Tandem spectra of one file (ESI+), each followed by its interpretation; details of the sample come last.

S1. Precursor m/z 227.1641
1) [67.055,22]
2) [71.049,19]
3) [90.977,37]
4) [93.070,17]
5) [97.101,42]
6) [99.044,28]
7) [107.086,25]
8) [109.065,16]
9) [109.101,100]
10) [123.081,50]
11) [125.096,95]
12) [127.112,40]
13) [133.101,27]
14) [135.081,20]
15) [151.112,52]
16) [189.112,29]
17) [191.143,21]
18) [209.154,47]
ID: Ion C13H23O3+, likely [M+H]+ of C13H22O3; structure open. RT = 2.9 min.
Peak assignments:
- 209.154 C13H21O2+ (H2O lost)
- 191.143 C13H19O+ (2 H2O lost)
- 151.112 C10H15O+ (C3H8O2 lost)
- 133.101 C10H13+ (C3H10O3 lost)
- 127.112 C8H15O+
- 125.096 C8H13O+
- 123.081 C8H11O+
- 109.101 C8H13+
- 109.065 C7H9O+
- 107.086 C8H11+
- 99.044 C5H7O2+
- 97.101 C7H13+
- 93.070 C7H9+
- 71.049 C4H7O+
- 67.055 C5H7+

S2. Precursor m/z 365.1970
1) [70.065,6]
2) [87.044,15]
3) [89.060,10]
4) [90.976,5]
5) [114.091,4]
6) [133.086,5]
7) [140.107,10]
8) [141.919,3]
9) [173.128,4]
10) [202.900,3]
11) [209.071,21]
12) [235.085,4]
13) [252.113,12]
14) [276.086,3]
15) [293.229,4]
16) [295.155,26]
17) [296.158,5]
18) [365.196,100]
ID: Ion C21H25N4O2+, likely [M+H]+ of C21H24N4O2; structure open. RT = 2.8 min.
Peak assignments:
- 365.196 precursor
- 295.155 C17H19N4O+ (C4H6O lost)
- 252.113 C15H14N3O+
- 209.071 C13H9N2O+
- 173.128 C8H17N2O2+
- 140.107 C8H14NO+
- 114.091 C6H12NO+
- 87.044 C4H7O2+
- 70.065 C4H8N+

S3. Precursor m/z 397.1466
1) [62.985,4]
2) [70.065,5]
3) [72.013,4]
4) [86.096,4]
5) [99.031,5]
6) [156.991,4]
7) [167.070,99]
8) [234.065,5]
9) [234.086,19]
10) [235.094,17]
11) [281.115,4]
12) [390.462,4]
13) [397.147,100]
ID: Ion C17H26NaO9+, likely [M+Na]+ of C17H26O9; structure open. RT = 2.2 min.
Peak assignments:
- 397.147 precursor
- 235.094 C11H16NaO4+
- 234.086 C11H15NaO4+•
- 167.070 C9H11O3+
- 62.985 C2NaO+
Structure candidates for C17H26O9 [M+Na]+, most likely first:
- Dihydrosyringin, COc1cc(CCCO)cc(OC)c1OC1OC(CO)C(O)C(O)C1O (0.41)
- something else (0.59)

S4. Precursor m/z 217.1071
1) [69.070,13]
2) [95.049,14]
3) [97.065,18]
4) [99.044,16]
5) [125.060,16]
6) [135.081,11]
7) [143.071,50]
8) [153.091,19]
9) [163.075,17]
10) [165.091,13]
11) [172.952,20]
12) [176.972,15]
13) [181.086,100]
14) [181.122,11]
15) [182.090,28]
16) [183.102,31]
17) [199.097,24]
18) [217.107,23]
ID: The ion is C10H17O5+. RT = 2.2 min.
Peak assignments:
- 217.107 precursor
- 199.097 C10H15O4+ (H2O lost)
- 181.086 C10H13O3+ (2 H2O lost)
- 163.075 C10H11O2+ (3 H2O lost)
- 153.091 C9H13O2+ (CH2O2 + H2O lost)
- 143.071 C7H11O3+ (C3H6O2 lost)
- 135.081 C9H11O+ (CH6O4 lost)
- 125.060 C7H9O2+ (C3H8O3 lost)
- 99.044 C5H7O2+
- 97.065 C6H9O+
- 95.049 C6H7O+
- 69.070 C5H9+

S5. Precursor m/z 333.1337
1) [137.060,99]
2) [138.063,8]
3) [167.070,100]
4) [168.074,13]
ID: The ion is C18H21O6+. RT = 2.2 min.
Peak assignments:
- 167.070 C9H11O3+
- 137.060 C8H9O2+

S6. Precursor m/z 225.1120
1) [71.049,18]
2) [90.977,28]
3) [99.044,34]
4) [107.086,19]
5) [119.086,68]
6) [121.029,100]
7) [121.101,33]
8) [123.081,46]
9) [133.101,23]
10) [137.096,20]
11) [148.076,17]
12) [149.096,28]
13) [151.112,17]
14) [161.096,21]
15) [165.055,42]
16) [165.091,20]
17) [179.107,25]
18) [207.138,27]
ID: The ion is C12H17O4+. RT = 2.7 min.
Peak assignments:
- 179.107 C11H15O2+ (CH2O2 lost)
- 165.091 C10H13O2+ (C2H4O2 lost)
- 165.055 C9H9O3+ (C3H8O lost)
- 161.096 C11H13O+ (CH2O2 + H2O lost)
- 151.112 C10H15O+ (C2H2O3 lost)
- 149.096 C10H13O+ (C2H4O3 lost)
- 137.096 C9H13O+ (C3H4O3 lost)
- 133.101 C10H13+ (C2H4O4 lost)
- 123.081 C8H11O+
- 121.101 C9H13+
- 121.029 C7H5O2+
- 119.086 C9H11+
- 107.086 C8H11+
- 99.044 C5H7O2+
- 71.049 C4H7O+

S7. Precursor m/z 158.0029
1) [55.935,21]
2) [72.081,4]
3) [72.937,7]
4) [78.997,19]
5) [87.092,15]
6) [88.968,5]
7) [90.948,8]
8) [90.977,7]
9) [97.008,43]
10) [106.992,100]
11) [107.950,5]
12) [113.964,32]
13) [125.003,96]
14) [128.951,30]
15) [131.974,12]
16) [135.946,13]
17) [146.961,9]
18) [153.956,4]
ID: No annotation. RT = 2.9 min

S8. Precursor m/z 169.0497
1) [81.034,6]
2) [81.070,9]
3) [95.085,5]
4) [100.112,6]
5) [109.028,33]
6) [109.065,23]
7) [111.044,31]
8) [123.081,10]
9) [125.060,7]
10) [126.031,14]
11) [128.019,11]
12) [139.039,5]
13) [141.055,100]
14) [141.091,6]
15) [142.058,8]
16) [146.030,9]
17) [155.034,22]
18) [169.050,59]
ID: The ion is C8H9O4+. RT = 2.1 min.
Peak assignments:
- 169.050 precursor
- 155.034 C7H7O4+ (CH2 lost)
- 141.055 C7H9O3+ (CO lost)
- 139.039 C7H7O3+ (CH2O lost)
- 126.031 C6H6O3+•
- 125.060 C7H9O2+ (CO2 lost)
- 111.044 C6H7O2+ (C2H2O2 lost)
- 109.028 C6H5O2+ (C2H4O2 lost)
- 81.070 C6H9+ (C2O4 lost)
- 81.034 C5H5O+ (C3H4O3 lost)

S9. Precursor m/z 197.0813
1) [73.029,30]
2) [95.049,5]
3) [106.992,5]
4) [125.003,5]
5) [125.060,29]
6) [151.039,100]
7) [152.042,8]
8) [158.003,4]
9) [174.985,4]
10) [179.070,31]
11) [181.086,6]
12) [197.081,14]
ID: Ion C10H13O4+, likely [M+H]+ of C10H12O4; structure open. Class: Organooxygen compounds. RT = 2.2 min.
Peak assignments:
- 197.081 precursor
- 179.070 C10H11O3+ (H2O lost)
- 151.039 C8H7O3+ (C2H6O lost)
- 125.060 C7H9O2+ (C3H4O2 lost)
- 95.049 C6H7O+
- 73.029 C3H5O2+
Structure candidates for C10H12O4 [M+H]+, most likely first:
- beta-Hydroxypropiovanillone, COc1cc(C(=O)CCO)ccc1O (0.12)
- something else (0.88)

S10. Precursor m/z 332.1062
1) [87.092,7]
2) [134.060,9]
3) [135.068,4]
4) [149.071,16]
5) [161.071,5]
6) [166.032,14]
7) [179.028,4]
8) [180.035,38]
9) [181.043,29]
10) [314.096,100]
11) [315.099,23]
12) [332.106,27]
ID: Ion C16H18N3O3S+, likely [M+H]+ of C16H17N3O3S; structure open. Class: Benzimidazoles. RT = 2.4 min.
Peak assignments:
- 332.106 precursor
- 314.096 C16H16N3O2S+ (H2O lost)
- 181.043 C8H9N2OS+
- 180.035 C8H8N2OS+•
- 179.028 C8H7N2OS+
- 166.032 C8H8NOS+
- 161.071 C9H9N2O+
- 149.071 C8H9N2O+
- 134.060 C8H8NO+
- 87.092 C4H11N2+
Structure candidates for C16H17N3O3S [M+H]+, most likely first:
- COc1ccc2nc(SCc3[nH]cc(C)c(=O)c3CO)[nH]c2c1 (in silico) (0.16)
- COc1ccc2nc(S(=O)Cc3[nH]cc(C)c(=O)c3C)[nH]c2c1 (0.05)
- something else (0.79)

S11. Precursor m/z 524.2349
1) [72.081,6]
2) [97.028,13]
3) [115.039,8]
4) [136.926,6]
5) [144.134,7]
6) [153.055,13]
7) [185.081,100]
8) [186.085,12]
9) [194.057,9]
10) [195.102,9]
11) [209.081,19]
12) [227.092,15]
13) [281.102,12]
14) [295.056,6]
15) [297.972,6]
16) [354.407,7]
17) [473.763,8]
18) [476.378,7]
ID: Ion C22H38NO13+, likely [M+NH4]+ of C22H34O13; structure open. RT = 2.2 min.
Peak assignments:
- 281.102 C14H17O6+
- 227.092 C11H15O5+
- 209.081 C11H13O4+
- 195.102 C11H15O3+
- 185.081 C9H13O4+
- 153.055 C8H9O3+
- 115.039 C5H7O3+
- 97.028 C5H5O2+

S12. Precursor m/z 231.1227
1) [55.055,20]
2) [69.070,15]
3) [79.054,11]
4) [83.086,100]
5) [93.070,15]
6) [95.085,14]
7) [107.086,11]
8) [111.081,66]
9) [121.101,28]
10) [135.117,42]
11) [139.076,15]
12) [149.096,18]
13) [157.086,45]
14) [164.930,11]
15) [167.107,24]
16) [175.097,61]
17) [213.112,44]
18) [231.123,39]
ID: The ion is C11H19O5+. RT = 2.6 min.
Peak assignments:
- 231.123 precursor
- 213.112 C11H17O4+ (H2O lost)
- 175.097 C8H15O4+ (C3H4O lost)
- 167.107 C10H15O2+ (CH2O2 + H2O lost)
- 157.086 C8H13O3+ (C3H6O2 lost)
- 149.096 C10H13O+ (CH6O4 lost)
- 139.076 C8H11O2+ (C3H8O3 lost)
- 135.117 C10H15+ (CH4O5 lost)
- 121.101 C9H13+
- 111.081 C7H11O+
- 107.086 C8H11+
- 95.085 C7H11+
- 93.070 C7H9+
- 83.086 C6H11+
- 79.054 C6H7+
- 69.070 C5H9+
- 55.055 C4H7+

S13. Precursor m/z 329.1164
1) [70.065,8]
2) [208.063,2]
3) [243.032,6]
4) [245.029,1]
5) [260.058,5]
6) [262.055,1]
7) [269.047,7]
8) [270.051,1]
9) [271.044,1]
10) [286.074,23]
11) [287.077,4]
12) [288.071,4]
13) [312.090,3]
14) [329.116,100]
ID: Ion C17H18ClN4O+, likely [M+H]+ of C17H17ClN4O; structure open. Class: Benzodiazepines. RT = 2.1 min.
Peak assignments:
- 329.116 precursor
- 312.090 C17H15ClN3O+ (NH3 lost)
- 286.074 C15H13ClN3O+ (C2H5N lost)
- 269.047 C15H10ClN2O+ (C2H8N2 lost)
- 260.058 C13H11ClN3O+ (C4H7N lost)
- 243.032 C13H8ClN2O+ (C4H10N2 lost)
- 208.063 C10H11ClN3+
- 70.065 C4H8N+

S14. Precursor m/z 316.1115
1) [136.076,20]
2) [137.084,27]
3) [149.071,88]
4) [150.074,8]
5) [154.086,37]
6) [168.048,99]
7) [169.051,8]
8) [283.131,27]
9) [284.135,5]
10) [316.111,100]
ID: Level 2: Omeprazole 4-desmethylthioether | C16H17N3O2S | [M+H]+ | COc1ccc2[nH]c(SCc3[nH]cc(C)c(=O)c3C)nc2c1. Class: Benzimidazoles. RT = 2.7 min.
Peak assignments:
- 316.111 precursor
- 283.131 C16H17N3O2+•
- 168.048 C8H10NOS+
- 149.071 C8H9N2O+
- 137.084 C8H11NO+•
- 136.076 C8H10NO+

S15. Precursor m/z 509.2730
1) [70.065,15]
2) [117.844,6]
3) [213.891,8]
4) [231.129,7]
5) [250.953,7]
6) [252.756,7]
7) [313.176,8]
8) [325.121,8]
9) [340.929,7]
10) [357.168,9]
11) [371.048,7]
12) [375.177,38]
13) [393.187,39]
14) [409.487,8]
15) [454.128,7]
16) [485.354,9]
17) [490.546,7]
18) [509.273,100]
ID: No annotation. RT = 3.0 min

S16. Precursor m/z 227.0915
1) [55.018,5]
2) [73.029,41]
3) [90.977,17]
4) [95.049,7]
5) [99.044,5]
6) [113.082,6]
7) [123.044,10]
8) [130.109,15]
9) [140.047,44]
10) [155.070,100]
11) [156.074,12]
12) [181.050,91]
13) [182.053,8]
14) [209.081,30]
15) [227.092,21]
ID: Ion C11H15O5+, likely [M+H]+ of C11H14O5; structure open. Class: Organooxygen compounds. RT = 2.4 min.
Peak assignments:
- 227.092 precursor
- 209.081 C11H13O4+ (H2O lost)
- 181.050 C9H9O4+ (C2H6O lost)
- 155.070 C8H11O3+ (C3H4O2 lost)
- 140.047 C7H8O3+•
- 123.044 C7H7O2+
- 99.044 C5H7O2+
- 95.049 C6H7O+
- 73.029 C3H5O2+
- 55.018 C3H3O+
Structure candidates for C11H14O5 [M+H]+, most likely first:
- COc1cc(C(=O)CCO)cc(OC)c1O (0.44)
- COc1cc(C(=O)CCO)cc(CO)c1O (0.03)
- something else (0.53)

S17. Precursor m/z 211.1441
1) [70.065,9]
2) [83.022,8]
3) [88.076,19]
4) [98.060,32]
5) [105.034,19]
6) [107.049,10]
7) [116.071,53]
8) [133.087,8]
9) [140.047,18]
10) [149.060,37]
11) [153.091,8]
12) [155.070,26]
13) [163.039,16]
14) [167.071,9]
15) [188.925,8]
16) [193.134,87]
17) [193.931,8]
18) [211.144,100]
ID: The ion is C11H19N2O2+. RT = 2.0 min.
Peak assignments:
- 211.144 precursor
- 193.134 C11H17N2O+ (H2O lost)
- 153.091 C9H13O2+ (C2H6N2 lost)
- 116.071 C5H10NO2+ (C6H9N lost)
- 107.049 C7H7O+
- 105.034 C7H5O+
- 98.060 C5H8NO+
- 88.076 C4H10NO+
- 70.065 C4H8N+

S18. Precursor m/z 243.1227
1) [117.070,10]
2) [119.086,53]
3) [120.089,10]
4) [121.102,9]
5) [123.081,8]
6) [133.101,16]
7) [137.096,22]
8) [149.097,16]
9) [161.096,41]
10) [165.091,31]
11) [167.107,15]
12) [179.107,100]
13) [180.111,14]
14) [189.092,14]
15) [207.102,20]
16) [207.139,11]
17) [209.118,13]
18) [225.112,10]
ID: Ion C12H19O5+, likely [M+H]+ of C12H18O5; structure open. RT = 2.7 min.
Peak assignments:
- 225.112 C12H17O4+ (H2O lost)
- 207.102 C12H15O3+ (2 H2O lost)
- 189.092 C12H13O2+ (3 H2O lost)
- 179.107 C11H15O2+ (CH2O2 + H2O lost)
- 167.107 C10H15O2+ (C2H4O3 lost)
- 165.091 C10H13O2+ (C2H6O3 lost)
- 161.096 C11H13O+ (CH6O4 lost)
- 149.097 C10H13O+ (C2H6O4 lost)
- 137.096 C9H13O+
- 133.101 C10H13+
- 123.081 C8H11O+
- 121.102 C9H13+
- 119.086 C9H11+
- 117.070 C9H9+

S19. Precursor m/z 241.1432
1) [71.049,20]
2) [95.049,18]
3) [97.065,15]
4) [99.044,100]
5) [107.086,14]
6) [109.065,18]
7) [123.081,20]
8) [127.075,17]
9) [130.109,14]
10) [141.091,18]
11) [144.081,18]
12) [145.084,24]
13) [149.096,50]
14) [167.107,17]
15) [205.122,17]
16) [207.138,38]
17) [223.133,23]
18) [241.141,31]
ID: Ion C13H21O4+, likely [M+H]+ of C13H20O4; structure open. RT = 2.5 min.
Peak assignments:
- 241.141 precursor
- 223.133 C13H19O3+ (H2O lost)
- 205.122 C13H17O2+ (2 H2O lost)
- 167.107 C10H15O2+ (C3H6O2 lost)
- 149.096 C10H13O+ (C3H8O3 lost)
- 141.091 C8H13O2+
- 127.075 C7H11O2+
- 123.081 C8H11O+
- 109.065 C7H9O+
- 107.086 C8H11+
- 99.044 C5H7O2+
- 97.065 C6H9O+
- 95.049 C6H7O+
- 71.049 C4H7O+

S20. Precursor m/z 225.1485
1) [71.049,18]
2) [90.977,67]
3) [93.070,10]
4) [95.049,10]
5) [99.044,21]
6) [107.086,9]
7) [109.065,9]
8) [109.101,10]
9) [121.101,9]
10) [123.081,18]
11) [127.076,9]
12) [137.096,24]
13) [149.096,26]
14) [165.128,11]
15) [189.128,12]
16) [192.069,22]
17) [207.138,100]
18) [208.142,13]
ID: Ion C13H21O3+, likely [M+H]+ of C13H20O3; structure open. RT = 3.0 min.
Peak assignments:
- 207.138 C13H19O2+ (H2O lost)
- 189.128 C13H17O+ (2 H2O lost)
- 165.128 C11H17O+ (C2H4O2 lost)
- 149.096 C10H13O+ (C3H8O2 lost)
- 137.096 C9H13O+ (C4H8O2 lost)
- 127.076 C7H11O2+ (C6H10O lost)
- 123.081 C8H11O+
- 121.101 C9H13+
- 109.101 C8H13+
- 109.065 C7H9O+
- 107.086 C8H11+
- 99.044 C5H7O2+
- 95.049 C6H7O+
- 93.070 C7H9+
- 71.049 C4H7O+

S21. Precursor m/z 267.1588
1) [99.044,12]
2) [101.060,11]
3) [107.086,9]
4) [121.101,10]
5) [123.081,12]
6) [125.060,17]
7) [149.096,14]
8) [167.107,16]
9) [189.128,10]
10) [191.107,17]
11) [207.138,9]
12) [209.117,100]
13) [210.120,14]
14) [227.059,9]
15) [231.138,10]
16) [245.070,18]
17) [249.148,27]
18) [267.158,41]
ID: The ion is C15H23O4+. RT = 3.0 min.
Peak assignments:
- 267.158 precursor
- 249.148 C15H21O3+ (H2O lost)
- 231.138 C15H19O2+ (2 H2O lost)
- 209.117 C12H17O3+ (C3H6O lost)
- 207.138 C13H19O2+ (C2H4O2 lost)
- 191.107 C12H15O2+ (C3H8O2 lost)
- 189.128 C13H17O+ (C2H6O3 lost)
- 167.107 C10H15O2+
- 149.096 C10H13O+
- 125.060 C7H9O2+
- 123.081 C8H11O+
- 121.101 C9H13+
- 107.086 C8H11+
- 101.060 C5H9O2+
- 99.044 C5H7O2+

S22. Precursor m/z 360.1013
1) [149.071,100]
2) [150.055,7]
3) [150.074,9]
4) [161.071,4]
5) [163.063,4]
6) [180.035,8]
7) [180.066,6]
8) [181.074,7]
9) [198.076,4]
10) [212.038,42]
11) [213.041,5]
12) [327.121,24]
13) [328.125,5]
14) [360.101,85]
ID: Formula C17H17N3O4S, ion [M+H]+. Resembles Omeprazole sulfide 5-carboxylic acid (COc1ccc2[nH]c(SCc3ncc(C(=O)O)c(OC)c3C)nc2c1) but not peak for peak; possibly an isomer. RT = 2.6 min.
Peak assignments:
- 360.101 precursor
- 327.121 C17H17N3O4+•
- 212.038 C9H10NO3S+
- 180.066 C9H10NO3+
- 161.071 C9H9N2O+
- 150.055 C8H8NO2+
- 149.071 C8H9N2O+

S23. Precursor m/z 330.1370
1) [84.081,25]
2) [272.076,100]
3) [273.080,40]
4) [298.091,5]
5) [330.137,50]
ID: No confident match or formula. RT = 3.0 min

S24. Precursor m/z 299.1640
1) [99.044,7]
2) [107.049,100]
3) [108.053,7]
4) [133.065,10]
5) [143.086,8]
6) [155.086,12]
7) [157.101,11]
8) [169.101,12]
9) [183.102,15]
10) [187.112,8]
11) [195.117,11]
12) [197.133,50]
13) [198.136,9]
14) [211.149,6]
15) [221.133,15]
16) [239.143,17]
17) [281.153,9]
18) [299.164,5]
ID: The ion is C19H23O3+. RT = 3.1 min.
Peak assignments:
- 299.164 precursor
- 281.153 C19H21O2+ (H2O lost)
- 239.143 C17H19O+ (C2H4O2 lost)
- 221.133 C17H17+ (C2H6O3 lost)
- 211.149 C16H19+ (C3H4O3 lost)
- 197.133 C15H17+
- 195.117 C15H15+
- 187.112 C13H15O+
- 183.102 C10H15O3+
- 169.101 C13H13+
- 157.101 C12H13+
- 155.086 C12H11+
- 143.086 C11H11+
- 133.065 C9H9O+
- 107.049 C7H7O+
- 99.044 C5H7O2+

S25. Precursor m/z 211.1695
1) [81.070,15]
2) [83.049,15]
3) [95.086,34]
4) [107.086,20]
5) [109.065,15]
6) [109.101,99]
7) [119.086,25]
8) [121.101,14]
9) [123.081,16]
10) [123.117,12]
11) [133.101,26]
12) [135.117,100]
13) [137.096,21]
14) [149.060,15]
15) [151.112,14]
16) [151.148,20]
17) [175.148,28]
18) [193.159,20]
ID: The ion is C13H23O2+. RT = 3.0 min.
Peak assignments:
- 193.159 C13H21O+ (H2O lost)
- 175.148 C13H19+ (2 H2O lost)
- 151.148 C11H19+ (C2H4O2 lost)
- 151.112 C10H15O+ (C3H8O lost)
- 137.096 C9H13O+ (C4H10O lost)
- 135.117 C10H15+ (C3H8O2 lost)
- 133.101 C10H13+ (C3H10O2 lost)
- 123.117 C9H15+ (C4H8O2 lost)
- 123.081 C8H11O+ (C5H12O lost)
- 121.101 C9H13+ (C4H10O2 lost)
- 109.101 C8H13+
- 109.065 C7H9O+
- 107.086 C8H11+
- 95.086 C7H11+
- 83.049 C5H7O+
- 81.070 C6H9+

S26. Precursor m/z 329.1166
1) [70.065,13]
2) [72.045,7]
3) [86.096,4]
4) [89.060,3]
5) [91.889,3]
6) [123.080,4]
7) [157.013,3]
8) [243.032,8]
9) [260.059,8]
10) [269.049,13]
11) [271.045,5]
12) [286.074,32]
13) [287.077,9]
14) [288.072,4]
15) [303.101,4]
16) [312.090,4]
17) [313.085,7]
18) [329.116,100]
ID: Ion C17H18ClN4O+, likely [M+H]+ of C17H17ClN4O; structure open. Class: Benzodiazepines. RT = 2.6 min.
Peak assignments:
- 329.116 precursor
- 313.085 C16H14ClN4O+ (CH4 lost)
- 312.090 C17H15ClN3O+ (NH3 lost)
- 303.101 C15H16ClN4O+ (C2H2 lost)
- 286.074 C15H13ClN3O+ (C2H5N lost)
- 269.049 C15H10ClN2O+ (C2H8N2 lost)
- 260.059 C13H11ClN3O+ (C4H7N lost)
- 243.032 C13H8ClN2O+ (C4H10N2 lost)
- 123.080 C8H11O+
- 86.096 C5H12N+
- 72.045 C3H6NO+
- 70.065 C4H8N+

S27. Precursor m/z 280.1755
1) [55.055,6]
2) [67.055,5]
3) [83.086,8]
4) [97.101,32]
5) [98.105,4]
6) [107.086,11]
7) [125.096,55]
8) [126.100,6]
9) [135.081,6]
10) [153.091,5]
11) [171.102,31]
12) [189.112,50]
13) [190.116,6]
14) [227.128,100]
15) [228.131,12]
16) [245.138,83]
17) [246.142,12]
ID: Ion C12H26NO6+, likely [M+NH4]+ of C12H22O6; structure open. RT = 3.0 min.
Peak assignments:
- 245.138 C12H21O5+ (H2O + NH3 lost)
- 227.128 C12H19O4+ (2 H2O + NH3 lost)
- 189.112 C9H17O4+ (C3H9NO2 lost)
- 171.102 C9H15O3+
- 153.091 C9H13O2+
- 135.081 C9H11O+
- 125.096 C8H13O+
- 107.086 C8H11+
- 97.101 C7H13+
- 83.086 C6H11+
- 67.055 C5H7+
- 55.055 C4H7+

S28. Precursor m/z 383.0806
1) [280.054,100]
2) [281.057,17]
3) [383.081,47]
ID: No confident match or formula. RT = 2.6 min

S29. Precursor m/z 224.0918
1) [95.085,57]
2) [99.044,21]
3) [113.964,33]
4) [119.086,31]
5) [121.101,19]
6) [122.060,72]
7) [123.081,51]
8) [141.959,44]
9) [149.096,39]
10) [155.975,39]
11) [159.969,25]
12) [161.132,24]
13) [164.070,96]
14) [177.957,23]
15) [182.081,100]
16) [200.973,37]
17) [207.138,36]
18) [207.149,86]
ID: Ion C11H14NO4+, likely [M+H]+ of C11H13NO4; structure open. RT = 2.4 min.
Peak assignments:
- 182.081 C9H12NO3+ (C2H2O lost)
- 164.070 C9H10NO2+ (C2H4O2 lost)
- 149.096 C10H13O+ (CHNO3 lost)
- 123.081 C8H11O+
- 122.060 C7H8NO+
- 121.101 C9H13+
- 119.086 C9H11+
- 99.044 C5H7O2+
- 95.085 C7H11+

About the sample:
Organism or sample type: Homo sapiens
MS platform: Q Exactive
Preparation in this study: Stool extracts, untargeted LC-MS/MS on a Q Exactive, positive mode, 2 µL injection; samples run in two plates with blanks and QC mixes.
Clinical group: schizophrenia
Material: stool
Method: positive mode, Q Exactive
Data set: Schizophrenia and aging study
Keywords: Metabolomics, Stool, LC/MS
